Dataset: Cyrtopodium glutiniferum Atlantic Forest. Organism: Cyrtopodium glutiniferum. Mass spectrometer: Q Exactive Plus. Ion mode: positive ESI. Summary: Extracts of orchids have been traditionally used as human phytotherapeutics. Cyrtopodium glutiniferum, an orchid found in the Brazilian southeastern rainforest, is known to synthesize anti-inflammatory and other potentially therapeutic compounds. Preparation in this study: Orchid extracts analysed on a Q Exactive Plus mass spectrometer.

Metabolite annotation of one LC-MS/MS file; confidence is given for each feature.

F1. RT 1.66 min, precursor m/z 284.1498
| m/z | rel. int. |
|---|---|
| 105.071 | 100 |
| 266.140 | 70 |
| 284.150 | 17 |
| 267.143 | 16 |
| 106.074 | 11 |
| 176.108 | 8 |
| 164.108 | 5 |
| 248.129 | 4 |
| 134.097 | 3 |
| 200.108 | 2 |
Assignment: Fragment formulas: 266.140 C14H20NO4+, 176.108 C11H14NO+, 164.108 C10H14NO+, 105.071 C8H9+. C14H22NO5+; most likely C14H21NO5 as [M+H]+. No structure assigned.
Structure candidates for C14H21NO5 [M+H]+, most likely first: 11% 3,4,5,6-tetrahydroxy-2-(2-phenylethylamino)hexanal, O=CC(NCCc1ccccc1)C(O)C(O)C(O)CO | 5% OCC1OC(O)(CNCCc2ccccc2)C(O)C1O (in silico) | 5% OC1COC(O)(CNCCc2ccccc2)C(O)C1O (in silico) | 3% OCC1(O)OC(CNCCc2ccccc2)C(O)C1O | 76% none of these

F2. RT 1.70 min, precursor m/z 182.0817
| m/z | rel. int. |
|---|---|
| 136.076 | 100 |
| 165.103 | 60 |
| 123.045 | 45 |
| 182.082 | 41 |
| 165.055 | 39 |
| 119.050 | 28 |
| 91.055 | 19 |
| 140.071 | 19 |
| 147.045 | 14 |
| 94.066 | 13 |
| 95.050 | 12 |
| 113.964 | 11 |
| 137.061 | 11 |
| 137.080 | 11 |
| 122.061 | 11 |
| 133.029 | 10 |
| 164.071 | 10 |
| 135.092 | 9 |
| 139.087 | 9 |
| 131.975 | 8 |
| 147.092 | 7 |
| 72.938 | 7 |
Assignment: C9H12NO3+; most likely C9H11NO3 as [M+H]+. No structure assigned.
Structure candidates for C9H11NO3 [M+H]+, most likely first: 45% Tyrosine, NC(Cc1ccc(O)cc1)C(=O)O | 55% none of these

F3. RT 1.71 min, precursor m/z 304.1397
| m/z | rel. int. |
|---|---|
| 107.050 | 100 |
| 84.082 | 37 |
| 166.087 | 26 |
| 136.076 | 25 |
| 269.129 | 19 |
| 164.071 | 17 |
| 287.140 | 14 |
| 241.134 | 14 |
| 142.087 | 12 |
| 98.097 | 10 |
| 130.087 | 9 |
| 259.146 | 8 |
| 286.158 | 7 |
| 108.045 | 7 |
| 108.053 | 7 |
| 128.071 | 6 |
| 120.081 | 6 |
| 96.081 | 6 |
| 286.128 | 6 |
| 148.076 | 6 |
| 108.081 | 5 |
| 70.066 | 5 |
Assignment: Fragment formulas: 166.087 C9H12NO2+, 164.071 C9H10NO2+, 107.050 C7H7O+. Ion formula C13H22NO7+; adduct and structure open.

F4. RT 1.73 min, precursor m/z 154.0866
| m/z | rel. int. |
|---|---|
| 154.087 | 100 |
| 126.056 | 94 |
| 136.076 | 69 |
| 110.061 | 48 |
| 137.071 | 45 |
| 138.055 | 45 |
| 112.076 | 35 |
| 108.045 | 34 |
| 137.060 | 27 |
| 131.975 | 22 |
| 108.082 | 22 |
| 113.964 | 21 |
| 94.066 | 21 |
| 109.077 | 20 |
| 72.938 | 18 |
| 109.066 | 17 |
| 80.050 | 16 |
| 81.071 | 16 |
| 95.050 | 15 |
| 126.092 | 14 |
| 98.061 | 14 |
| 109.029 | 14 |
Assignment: Ion formula C8H12NO2+; adduct and structure open.

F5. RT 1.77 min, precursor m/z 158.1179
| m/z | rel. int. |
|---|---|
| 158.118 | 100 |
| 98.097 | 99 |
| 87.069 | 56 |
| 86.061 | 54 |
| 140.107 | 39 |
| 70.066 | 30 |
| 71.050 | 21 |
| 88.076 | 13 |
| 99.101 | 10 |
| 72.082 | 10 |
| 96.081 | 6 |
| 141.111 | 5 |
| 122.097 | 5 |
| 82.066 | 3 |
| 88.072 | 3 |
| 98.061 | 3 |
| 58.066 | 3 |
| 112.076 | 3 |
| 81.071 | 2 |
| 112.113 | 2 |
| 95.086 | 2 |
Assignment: C8H16NO2+; most likely C8H15NO2 as [M+H]+. No structure assigned.

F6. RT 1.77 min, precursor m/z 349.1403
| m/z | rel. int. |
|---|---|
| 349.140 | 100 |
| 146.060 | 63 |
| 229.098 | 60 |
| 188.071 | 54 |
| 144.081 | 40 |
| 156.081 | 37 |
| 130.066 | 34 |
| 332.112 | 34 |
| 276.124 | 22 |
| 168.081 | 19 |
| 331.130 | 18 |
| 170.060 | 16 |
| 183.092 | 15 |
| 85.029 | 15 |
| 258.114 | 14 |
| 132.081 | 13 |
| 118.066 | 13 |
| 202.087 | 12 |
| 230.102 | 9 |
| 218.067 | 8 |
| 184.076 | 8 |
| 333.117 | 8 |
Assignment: Ion formula C17H21N2O6+; adduct and structure open.

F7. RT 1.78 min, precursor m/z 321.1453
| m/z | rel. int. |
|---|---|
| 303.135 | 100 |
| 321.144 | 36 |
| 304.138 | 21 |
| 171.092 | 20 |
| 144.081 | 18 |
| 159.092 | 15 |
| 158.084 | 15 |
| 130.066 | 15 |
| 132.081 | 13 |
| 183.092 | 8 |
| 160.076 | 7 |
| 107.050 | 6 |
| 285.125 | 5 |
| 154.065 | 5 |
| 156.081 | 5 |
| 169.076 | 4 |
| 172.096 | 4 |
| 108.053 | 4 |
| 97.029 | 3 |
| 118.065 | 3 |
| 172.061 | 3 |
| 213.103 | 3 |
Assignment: Formula only (level 4): C16H20N2O5, [M+H]+.

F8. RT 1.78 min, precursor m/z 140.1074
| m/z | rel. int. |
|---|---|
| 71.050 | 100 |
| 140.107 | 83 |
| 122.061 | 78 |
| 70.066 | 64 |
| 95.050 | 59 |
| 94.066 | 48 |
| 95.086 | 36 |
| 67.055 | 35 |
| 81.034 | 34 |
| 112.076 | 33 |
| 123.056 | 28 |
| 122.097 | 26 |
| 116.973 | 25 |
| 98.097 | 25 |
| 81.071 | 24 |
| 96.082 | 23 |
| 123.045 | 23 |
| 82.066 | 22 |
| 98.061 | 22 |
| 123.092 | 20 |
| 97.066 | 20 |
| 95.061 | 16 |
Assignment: Ion formula C8H14NO+; adduct and structure open.

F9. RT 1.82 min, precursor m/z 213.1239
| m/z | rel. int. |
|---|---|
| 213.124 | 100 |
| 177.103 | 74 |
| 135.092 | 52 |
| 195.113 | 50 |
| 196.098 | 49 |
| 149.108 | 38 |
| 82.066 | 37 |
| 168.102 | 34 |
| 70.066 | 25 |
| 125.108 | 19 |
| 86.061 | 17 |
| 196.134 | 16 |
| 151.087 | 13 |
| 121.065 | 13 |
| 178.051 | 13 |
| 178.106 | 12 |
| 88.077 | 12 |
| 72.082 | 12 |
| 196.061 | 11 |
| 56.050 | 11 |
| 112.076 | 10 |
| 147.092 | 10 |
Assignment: Main product ions: 196.098 C10H14NO3+, 195.113 C10H15N2O2+, 177.103 C10H13N2O+, 135.092 C8H11N2+. Ion formula C10H17N2O3+; adduct and structure open.

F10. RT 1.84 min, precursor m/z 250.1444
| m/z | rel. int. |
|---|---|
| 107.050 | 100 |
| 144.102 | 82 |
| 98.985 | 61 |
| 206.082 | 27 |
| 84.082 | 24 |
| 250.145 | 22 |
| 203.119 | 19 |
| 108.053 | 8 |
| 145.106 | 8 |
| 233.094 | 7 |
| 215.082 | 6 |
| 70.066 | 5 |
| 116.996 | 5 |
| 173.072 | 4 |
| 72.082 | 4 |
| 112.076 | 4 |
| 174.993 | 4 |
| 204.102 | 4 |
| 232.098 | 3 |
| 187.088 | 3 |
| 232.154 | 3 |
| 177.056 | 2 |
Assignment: Ion formula C14H20NO3+; adduct and structure open.

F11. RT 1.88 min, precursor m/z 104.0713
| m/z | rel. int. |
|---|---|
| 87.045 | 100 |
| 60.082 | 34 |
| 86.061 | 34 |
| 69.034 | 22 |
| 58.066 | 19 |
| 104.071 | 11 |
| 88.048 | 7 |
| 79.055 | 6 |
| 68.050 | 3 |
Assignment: Main product ions: 87.045 C4H7O2+, 60.082 C3H10N+. C4H10NO2+; most likely C4H9NO2 as [M+H]+. No structure assigned.
Structure candidates for C4H9NO2 [M+H]+, most likely first: 36% gamma-Aminobutyric acid, NCCCC(=O)O | 64% none of these

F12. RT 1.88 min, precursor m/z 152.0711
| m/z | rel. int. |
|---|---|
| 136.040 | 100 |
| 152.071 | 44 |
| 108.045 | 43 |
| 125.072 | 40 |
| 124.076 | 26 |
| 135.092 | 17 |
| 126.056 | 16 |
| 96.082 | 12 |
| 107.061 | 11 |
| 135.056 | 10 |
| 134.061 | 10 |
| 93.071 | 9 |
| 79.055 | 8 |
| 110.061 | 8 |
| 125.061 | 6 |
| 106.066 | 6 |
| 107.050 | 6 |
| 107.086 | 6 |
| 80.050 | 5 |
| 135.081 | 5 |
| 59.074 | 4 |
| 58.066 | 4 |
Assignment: Fragment formulas: 136.040 C7H6NO2+, 124.076 C7H10NO+, 108.045 C6H6NO+. Ion formula C8H10NO2+; adduct and structure open.

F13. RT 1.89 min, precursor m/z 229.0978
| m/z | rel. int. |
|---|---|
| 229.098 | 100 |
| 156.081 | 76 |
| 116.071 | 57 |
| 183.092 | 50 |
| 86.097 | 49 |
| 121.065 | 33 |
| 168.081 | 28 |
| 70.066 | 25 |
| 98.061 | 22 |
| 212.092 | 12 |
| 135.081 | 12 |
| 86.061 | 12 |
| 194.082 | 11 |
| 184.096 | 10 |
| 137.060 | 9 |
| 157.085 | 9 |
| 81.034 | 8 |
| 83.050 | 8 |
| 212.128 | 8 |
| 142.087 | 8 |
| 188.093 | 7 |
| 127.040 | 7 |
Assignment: Ion formula probably C13H13N2O2+.

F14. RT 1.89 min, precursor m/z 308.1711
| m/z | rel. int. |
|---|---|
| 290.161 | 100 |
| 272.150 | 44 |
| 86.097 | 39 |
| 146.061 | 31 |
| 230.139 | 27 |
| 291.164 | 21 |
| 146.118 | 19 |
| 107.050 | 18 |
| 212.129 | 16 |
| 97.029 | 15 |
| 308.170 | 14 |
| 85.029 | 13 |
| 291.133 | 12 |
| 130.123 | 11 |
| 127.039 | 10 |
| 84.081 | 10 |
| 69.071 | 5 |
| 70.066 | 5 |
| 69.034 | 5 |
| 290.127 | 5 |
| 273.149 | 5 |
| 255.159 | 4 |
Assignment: Main product ions: 290.161 C13H24NO6+, 230.139 C11H20NO4+, 146.061 C9H8NO+, 86.097 C5H12N+. C13H26NO7+; most likely C13H25NO7 as [M+H]+. No structure assigned.

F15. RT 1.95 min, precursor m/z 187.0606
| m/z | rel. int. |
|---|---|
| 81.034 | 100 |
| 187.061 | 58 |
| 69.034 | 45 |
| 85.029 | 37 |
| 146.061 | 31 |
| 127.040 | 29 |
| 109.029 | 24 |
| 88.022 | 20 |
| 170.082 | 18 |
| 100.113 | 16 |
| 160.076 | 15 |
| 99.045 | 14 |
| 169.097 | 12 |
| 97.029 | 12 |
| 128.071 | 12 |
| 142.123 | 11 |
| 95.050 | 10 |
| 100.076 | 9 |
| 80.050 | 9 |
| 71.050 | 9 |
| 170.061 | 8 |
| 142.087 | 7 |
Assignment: Ion formula C8H11O5+; adduct and structure open.
Structure candidates for C8H12O6 [M+H-H2O]+, most likely first: 13% CC(=O)OC1C(O)C2COC(O2)C1O | 12% CC(=O)OC1C2OCC(O2)C(O)C1O | 75% none of these

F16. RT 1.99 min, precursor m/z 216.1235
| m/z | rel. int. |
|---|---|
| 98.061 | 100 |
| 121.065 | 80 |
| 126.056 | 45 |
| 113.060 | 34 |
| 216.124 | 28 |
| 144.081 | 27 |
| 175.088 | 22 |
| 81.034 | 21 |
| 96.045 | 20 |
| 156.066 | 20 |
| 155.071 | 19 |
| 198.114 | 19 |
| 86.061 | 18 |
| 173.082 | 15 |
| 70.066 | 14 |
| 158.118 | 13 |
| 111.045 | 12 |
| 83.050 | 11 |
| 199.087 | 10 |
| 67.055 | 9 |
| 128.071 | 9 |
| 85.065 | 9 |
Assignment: Main product ions: 126.056 C6H8NO2+, 121.065 C8H9O+, 113.060 C6H9O2+, 98.061 C5H8NO+. Ion formula C10H18NO4+; adduct and structure open.

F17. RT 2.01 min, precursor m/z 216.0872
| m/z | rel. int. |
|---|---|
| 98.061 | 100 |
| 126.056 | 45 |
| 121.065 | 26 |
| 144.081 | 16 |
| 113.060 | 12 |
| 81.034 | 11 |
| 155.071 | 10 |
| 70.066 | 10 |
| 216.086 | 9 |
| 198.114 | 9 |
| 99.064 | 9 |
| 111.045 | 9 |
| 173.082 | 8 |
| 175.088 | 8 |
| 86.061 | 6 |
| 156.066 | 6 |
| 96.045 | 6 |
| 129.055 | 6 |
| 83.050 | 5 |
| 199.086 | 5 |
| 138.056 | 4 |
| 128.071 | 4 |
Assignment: Peaks explained: 126.056 C6H8NO2+, 121.065 C8H9O+, 98.061 C5H8NO+. Ion formula C9H14NO5+; adduct and structure open.

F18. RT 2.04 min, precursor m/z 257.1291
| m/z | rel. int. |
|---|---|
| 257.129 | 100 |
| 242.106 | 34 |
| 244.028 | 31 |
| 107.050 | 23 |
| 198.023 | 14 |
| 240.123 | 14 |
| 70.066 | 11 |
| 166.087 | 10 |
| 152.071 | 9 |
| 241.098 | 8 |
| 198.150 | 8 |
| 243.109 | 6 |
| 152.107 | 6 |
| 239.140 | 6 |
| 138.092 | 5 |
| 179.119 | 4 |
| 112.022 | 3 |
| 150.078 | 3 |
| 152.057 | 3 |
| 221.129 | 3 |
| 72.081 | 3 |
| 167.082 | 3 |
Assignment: Fragments: 166.087 C9H12NO2+, 107.050 C7H7O+, 70.066 C4H8N+. Ion formula C15H17N2O2+; adduct and structure open.

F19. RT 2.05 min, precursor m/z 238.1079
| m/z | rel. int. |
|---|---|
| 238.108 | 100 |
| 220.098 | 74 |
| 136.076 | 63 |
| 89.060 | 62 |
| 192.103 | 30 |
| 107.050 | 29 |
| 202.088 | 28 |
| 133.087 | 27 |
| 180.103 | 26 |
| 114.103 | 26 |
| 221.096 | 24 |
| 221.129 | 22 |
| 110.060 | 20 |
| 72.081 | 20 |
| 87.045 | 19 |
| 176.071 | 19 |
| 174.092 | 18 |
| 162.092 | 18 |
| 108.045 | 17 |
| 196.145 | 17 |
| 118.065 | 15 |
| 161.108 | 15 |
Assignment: C12H16NO4+; most likely C12H15NO4 as [M+H]+. No structure assigned.
Structure candidates for C12H15NO4 [M+H]+, most likely first: 7% CC1OC(=O)Cn2c(C=O)ccc2C(O)C1C | 6% CC1OC(=O)C(n2c(C=O)ccc2CO)C1C | 5% 4-[(2-hydroxy-2-phenylacetyl)amino]butanoic acid, O=C(O)CCCNC(=O)C(O)c1ccccc1 | 82% none of these

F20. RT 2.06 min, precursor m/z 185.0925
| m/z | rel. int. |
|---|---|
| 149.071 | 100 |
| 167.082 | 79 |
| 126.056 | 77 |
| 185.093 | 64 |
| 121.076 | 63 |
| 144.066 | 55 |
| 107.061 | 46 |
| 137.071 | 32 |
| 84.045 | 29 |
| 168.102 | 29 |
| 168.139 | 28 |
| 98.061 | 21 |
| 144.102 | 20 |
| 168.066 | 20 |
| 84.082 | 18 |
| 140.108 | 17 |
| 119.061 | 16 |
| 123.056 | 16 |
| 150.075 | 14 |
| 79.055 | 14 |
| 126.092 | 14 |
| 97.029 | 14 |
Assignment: Ion formula C8H13N2O3+; adduct and structure open.
